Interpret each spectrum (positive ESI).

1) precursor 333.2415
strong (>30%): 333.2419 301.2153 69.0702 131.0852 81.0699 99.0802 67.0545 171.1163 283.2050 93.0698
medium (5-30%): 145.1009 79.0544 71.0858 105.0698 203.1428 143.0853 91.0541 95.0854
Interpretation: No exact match. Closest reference: Prostaglandin A1, CCCCCC(O)C=CC1C=CC(=O)C1CCCCCCC(=O)O ([M+H-H2O]+ 319.2268), shifted by +14.0157 (+CH2). That gives C21H33O3+. The link is tentative. Observed at 5.3 min.
Peak formulas, by exact mass: 333.2419 precursor | 301.2153 C20H29O2+ | 283.2050 C20H27O+ | 203.1428 C14H19O+ | 171.1163 C13H15+ | 145.1009 C11H13+ | 143.0853 C11H11+ | 131.0852 C10H11+ | 105.0698 C8H9+ | 95.0854 C7H11+ | 93.0698 C7H9+ | 91.0541 C7H7+ | 81.0699 C6H9+ | 79.0544 C6H7+ | 71.0858 C5H11+ | 69.0702 C5H9+ | 67.0545 C5H7+

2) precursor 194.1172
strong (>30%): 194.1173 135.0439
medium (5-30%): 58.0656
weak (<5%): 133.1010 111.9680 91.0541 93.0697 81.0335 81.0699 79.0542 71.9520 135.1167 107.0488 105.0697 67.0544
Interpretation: The ion is C11H16NO2+. Observed at 5.3 min.
Peak formulas, by exact mass: 194.1173 precursor | 135.1167 C10H15+ | 135.0439 C8H7O2+ | 133.1010 C10H13+ | 107.0488 C7H7O+ | 105.0697 C8H9+ | 93.0697 C7H9+ | 91.0541 C7H7+ | 81.0699 C6H9+ | 81.0335 C5H5O+ | 79.0542 C6H7+ | 67.0544 C5H7+ | 58.0656 C3H8N+
Chance of each structure for C11H16NO2 [M]+: (4-carboxyphenyl)methyl-trimethylazanium, C[N+](C)(C)Cc1ccc(C(=O)O)cc1 (30%) | something else (70%)

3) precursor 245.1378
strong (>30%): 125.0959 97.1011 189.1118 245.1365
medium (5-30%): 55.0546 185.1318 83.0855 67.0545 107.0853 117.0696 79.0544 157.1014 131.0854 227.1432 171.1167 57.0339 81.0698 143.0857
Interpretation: The ion is C12H21O5+. Observed at 5.2 min.
Peak formulas, by exact mass: 245.1365 precursor | 189.1118 C9H17O4+ | 143.0857 C11H11+ | 131.0854 C10H11+ | 125.0959 C8H13O+ | 117.0696 C9H9+ | 107.0853 C8H11+ | 97.1011 C7H13+ | 83.0855 C6H11+ | 81.0698 C6H9+ | 79.0544 C6H7+ | 67.0545 C5H7+ | 57.0339 C3H5O+ | 55.0546 C4H7+

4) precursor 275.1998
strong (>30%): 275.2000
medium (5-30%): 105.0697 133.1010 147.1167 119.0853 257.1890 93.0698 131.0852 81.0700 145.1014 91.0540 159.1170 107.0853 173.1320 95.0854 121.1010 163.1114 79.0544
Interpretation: The ion is C18H27O2+. Observed at 5.3 min.
Peak formulas, by exact mass: 275.2000 precursor | 257.1890 C18H25O+ | 173.1320 C13H17+ | 163.1114 C11H15O+ | 159.1170 C12H15+ | 147.1167 C11H15+ | 145.1014 C11H13+ | 133.1010 C10H13+ | 131.0852 C10H11+ | 121.1010 C9H13+ | 119.0853 C9H11+ | 107.0853 C8H11+ | 105.0697 C8H9+ | 95.0854 C7H11+ | 93.0698 C7H9+ | 91.0540 C7H7+ | 81.0700 C6H9+ | 79.0544 C6H7+

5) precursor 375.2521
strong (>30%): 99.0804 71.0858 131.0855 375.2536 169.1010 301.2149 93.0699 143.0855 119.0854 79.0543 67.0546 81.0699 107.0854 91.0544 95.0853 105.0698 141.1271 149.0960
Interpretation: The ion is C23H35O4+. Observed at 5.2 min.
Peak formulas, by exact mass: 375.2536 precursor | 301.2149 C20H29O2+ | 169.1010 C13H13+ | 149.0960 C10H13O+ | 143.0855 C11H11+ | 141.1271 C9H17O+ | 131.0855 C10H11+ | 119.0854 C9H11+ | 107.0854 C8H11+ | 105.0698 C8H9+ | 99.0804 C6H11O+ | 95.0853 C7H11+ | 93.0699 C7H9+ | 91.0544 C7H7+ | 81.0699 C6H9+ | 79.0543 C6H7+ | 71.0858 C5H11+ | 67.0546 C5H7+

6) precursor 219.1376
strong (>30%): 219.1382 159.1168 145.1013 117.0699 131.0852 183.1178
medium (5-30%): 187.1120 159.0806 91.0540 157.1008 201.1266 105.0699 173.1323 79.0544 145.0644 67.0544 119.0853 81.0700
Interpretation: The ion is C14H19O2+. Observed at 5.2 min.
Peak formulas, by exact mass: 219.1382 precursor | 201.1266 C14H17O+ | 187.1120 C13H15O+ | 173.1323 C13H17+ | 159.1168 C12H15+ | 159.0806 C11H11O+ | 157.1008 C12H13+ | 145.1013 C11H13+ | 145.0644 C10H9O+ | 131.0852 C10H11+ | 119.0853 C9H11+ | 117.0699 C9H9+ | 105.0699 C8H9+ | 91.0540 C7H7+ | 81.0700 C6H9+ | 79.0544 C6H7+ | 67.0544 C5H7+

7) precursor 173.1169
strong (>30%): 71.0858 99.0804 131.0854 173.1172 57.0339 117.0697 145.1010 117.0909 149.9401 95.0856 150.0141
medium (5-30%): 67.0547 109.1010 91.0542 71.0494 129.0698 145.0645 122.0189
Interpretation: The ion is C9H17O3+. Observed at 5.3 min.
Peak formulas, by exact mass: 173.1172 precursor | 117.0909 C6H13O2+ | 109.1010 C8H13+ | 99.0804 C6H11O+ | 95.0856 C7H11+ | 91.0542 C7H7+ | 71.0858 C5H11+ | 71.0494 C4H7O+ | 67.0547 C5H7+ | 57.0339 C3H5O+
Chance of each structure: [(2R)-2,3-dihydroxypropyl] hexanoate, CCCCCC(=O)OCC(O)CO as [M+H-H2O]+ (8%) | oxiran-2-ylmethyl hexanoate, CCCCCC(=O)OCC1CO1 as [M+H]+ (3%) | something else (89%)

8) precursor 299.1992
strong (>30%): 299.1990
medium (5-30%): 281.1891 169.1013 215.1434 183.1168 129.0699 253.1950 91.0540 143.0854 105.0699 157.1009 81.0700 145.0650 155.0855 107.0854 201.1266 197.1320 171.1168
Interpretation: The ion is C20H27O2+. Observed at 5.3 min.
Peak formulas, by exact mass: 299.1990 precursor | 281.1891 C20H25O+ | 253.1950 C19H25+ | 215.1434 C15H19O+ | 201.1266 C14H17O+ | 197.1320 C15H17+ | 183.1168 C14H15+ | 171.1168 C13H15+ | 169.1013 C13H13+ | 157.1009 C12H13+ | 155.0855 C12H11+ | 145.0650 C10H9O+ | 143.0854 C11H11+ | 129.0699 C10H9+ | 107.0854 C8H11+ | 105.0699 C8H9+ | 91.0540 C7H7+ | 81.0700 C6H9+

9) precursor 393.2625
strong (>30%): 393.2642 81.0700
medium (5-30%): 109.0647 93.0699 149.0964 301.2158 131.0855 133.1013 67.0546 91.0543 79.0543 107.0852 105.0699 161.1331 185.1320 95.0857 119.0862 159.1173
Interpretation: The ion is C23H37O5+. Observed at 5.2 min.
Peak formulas, by exact mass: 393.2642 precursor | 301.2158 C20H29O2+ | 185.1320 C14H17+ | 161.1331 C12H17+ | 159.1173 C12H15+ | 149.0964 C10H13O+ | 133.1013 C10H13+ | 131.0855 C10H11+ | 119.0862 C9H11+ | 109.0647 C7H9O+ | 107.0852 C8H11+ | 105.0699 C8H9+ | 95.0857 C7H11+ | 93.0699 C7H9+ | 91.0543 C7H7+ | 81.0700 C6H9+ | 79.0543 C6H7+ | 67.0546 C5H7+

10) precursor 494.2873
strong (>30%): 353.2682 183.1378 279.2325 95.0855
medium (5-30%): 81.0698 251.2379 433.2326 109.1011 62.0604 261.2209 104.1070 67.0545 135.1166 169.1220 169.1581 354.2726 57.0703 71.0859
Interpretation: The ion is C23H45NO8P+. Observed at 5.3 min.
Peak formulas, by exact mass: 353.2682 C21H37O4+ | 261.2209 C18H29O+ | 183.1378 C11H19O2+ | 169.1581 C11H21O+ | 169.1220 C10H17O2+ | 135.1166 C10H15+ | 109.1011 C8H13+ | 104.1070 C5H14NO+ | 95.0855 C7H11+ | 81.0698 C6H9+ | 71.0859 C5H11+ | 67.0545 C5H7+ | 62.0604 C2H8NO+ | 57.0703 C4H9+

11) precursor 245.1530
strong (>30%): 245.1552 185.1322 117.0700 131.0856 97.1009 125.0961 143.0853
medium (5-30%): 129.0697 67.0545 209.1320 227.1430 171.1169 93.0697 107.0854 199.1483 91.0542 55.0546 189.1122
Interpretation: Not annotated. Observed at 5.3 min.

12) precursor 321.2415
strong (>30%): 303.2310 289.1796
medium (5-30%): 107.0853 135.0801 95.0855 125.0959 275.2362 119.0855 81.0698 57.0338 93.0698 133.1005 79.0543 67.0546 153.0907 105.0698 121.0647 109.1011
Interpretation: C20H33O3+; most likely C20H32O3 as [M+H]+. No structure assigned. Observed at 5.3 min.
Peak formulas, by exact mass: 303.2310 C20H31O2+ | 275.2362 C19H31O+ | 153.0907 C9H13O2+ | 135.0801 C9H11O+ | 133.1005 C10H13+ | 125.0959 C8H13O+ | 121.0647 C8H9O+ | 119.0855 C9H11+ | 109.1011 C8H13+ | 107.0853 C8H11+ | 105.0698 C8H9+ | 95.0855 C7H11+ | 93.0698 C7H9+ | 81.0698 C6H9+ | 79.0543 C6H7+ | 67.0546 C5H7+ | 57.0338 C3H5O+

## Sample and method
Species: Mus musculus
Acquired on: Q Exactive
Preparation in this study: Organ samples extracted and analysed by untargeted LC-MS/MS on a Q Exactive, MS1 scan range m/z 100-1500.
Sample: sex: female; material: heart
Study: ABX 3D Mouse Plates 22-28
